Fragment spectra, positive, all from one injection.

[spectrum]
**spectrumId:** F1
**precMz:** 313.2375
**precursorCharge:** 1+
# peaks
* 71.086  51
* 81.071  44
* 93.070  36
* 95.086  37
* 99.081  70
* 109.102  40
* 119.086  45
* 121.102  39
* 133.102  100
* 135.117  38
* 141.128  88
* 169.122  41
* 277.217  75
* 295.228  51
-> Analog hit: FA 18:3;O | [M+H]+ | delta +18.0106 | +H2O. 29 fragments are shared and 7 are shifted. Ion formula C18H33O4+. The link is tentative. Retention time: 14.1 min.
Peaks:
71.086 C5H11+
81.071 C6H9+
93.070 C7H9+
95.086 C7H11+
99.081 C6H11O+
109.102 C8H13+
119.086 C9H11+ loss of C9H22O4
121.102 C9H13+ loss of C9H20O4
133.102 C10H13+ loss of C8H20O4
135.117 C10H15+ loss of C8H18O4
141.128 C9H17O+ loss of C9H16O3
169.122 C10H17O2+ loss of C8H16O2
277.217 C18H29O2+ loss of 2 H2O
295.228 C18H31O3+ loss of H2O

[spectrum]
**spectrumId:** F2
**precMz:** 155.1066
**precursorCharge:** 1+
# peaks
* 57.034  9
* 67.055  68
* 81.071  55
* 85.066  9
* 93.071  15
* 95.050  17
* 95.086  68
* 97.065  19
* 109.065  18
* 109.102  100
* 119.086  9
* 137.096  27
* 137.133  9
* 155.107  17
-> C9H15O2+; most likely C9H14O2 as [M+H]+. No structure assigned. Retention time: 14.1 min.
Possible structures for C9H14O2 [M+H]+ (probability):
5-pent-1-enyloxolan-2-one, CCCC=CC1CCC(=O)O1, p=21%
none of these, p=79%
Peaks:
57.034 C3H5O+ loss of C6H10O
67.055 C5H7+ loss of C4H8O2
81.071 C6H9+ loss of C3H6O2
85.066 C5H9O+ loss of C4H6O
93.071 C7H9+ loss of C2H6O2
95.050 C6H7O+ loss of C3H8O
95.086 C7H11+ loss of C2H4O2
97.065 C6H9O+ loss of C3H6O
109.065 C7H9O+ loss of C2H6O
109.102 C8H13+ loss of CH2O2
119.086 C9H11+ loss of 2 H2O
137.096 C9H13O+ loss of H2O
155.107 C9H15O2+ (precursor)

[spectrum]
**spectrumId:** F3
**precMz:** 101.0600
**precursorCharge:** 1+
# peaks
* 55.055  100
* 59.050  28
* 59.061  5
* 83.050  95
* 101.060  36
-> Composition C5H9O2+; not identified further. Class: Lactones. Retention time: 14.1 min.
Peaks:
55.055 C4H7+ loss of CH2O2
59.050 C3H7O+ loss of C2H2O
83.050 C5H7O+ loss of H2O
101.060 C5H9O2+ (precursor)

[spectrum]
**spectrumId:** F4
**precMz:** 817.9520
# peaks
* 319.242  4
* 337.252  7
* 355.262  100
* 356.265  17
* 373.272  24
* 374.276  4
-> No confident match or formula. Retention time: 14.1 min.

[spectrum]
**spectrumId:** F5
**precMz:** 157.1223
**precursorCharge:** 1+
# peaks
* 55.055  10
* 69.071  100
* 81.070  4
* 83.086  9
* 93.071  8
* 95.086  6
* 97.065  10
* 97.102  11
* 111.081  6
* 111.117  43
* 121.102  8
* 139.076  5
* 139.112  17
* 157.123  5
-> C9H17O2+; most likely C9H16O2 as [M+H]+. No structure assigned. Class: Lactones. Retention time: 14.1 min.
Possible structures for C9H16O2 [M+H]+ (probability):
Delta-nonalactone, CCCCC1CCCC(=O)O1, p=5%
5-butan-2-yl-3-methyloxolan-2-one, CCC(C)C1CC(C)C(=O)O1, p=4%
3-methyl-6-propyloxan-2-one, CCCC1CCC(C)C(=O)O1, p=4%
7-ethyl-3-methyloxepan-2-one, CCC1CCCC(C)C(=O)O1, p=4%
none of these, p=83%
Peaks:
55.055 C4H7+ loss of C5H10O2
69.071 C5H9+ loss of C4H8O2
81.070 C6H9+ loss of C3H8O2
83.086 C6H11+ loss of C3H6O2
93.071 C7H9+ loss of C2H8O2
95.086 C7H11+ loss of C2H6O2
97.065 C6H9O+ loss of C3H8O
97.102 C7H13+ loss of C2H4O2
111.081 C7H11O+ loss of C2H6O
111.117 C8H15+ loss of CH2O2
121.102 C9H13+ loss of 2 H2O
139.112 C9H15O+ loss of H2O
157.123 C9H17O2+ (precursor)

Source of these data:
Organism or sample type: Mus musculus
MS platform: Q-Exactive
Study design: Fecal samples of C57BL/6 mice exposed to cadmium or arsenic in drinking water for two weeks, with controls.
Medium: drinking water
Strain: C57BL/6
Material: feces
Method: nanoLC Q-Exactive positive DDA
Time: 2 weeks exposure
Data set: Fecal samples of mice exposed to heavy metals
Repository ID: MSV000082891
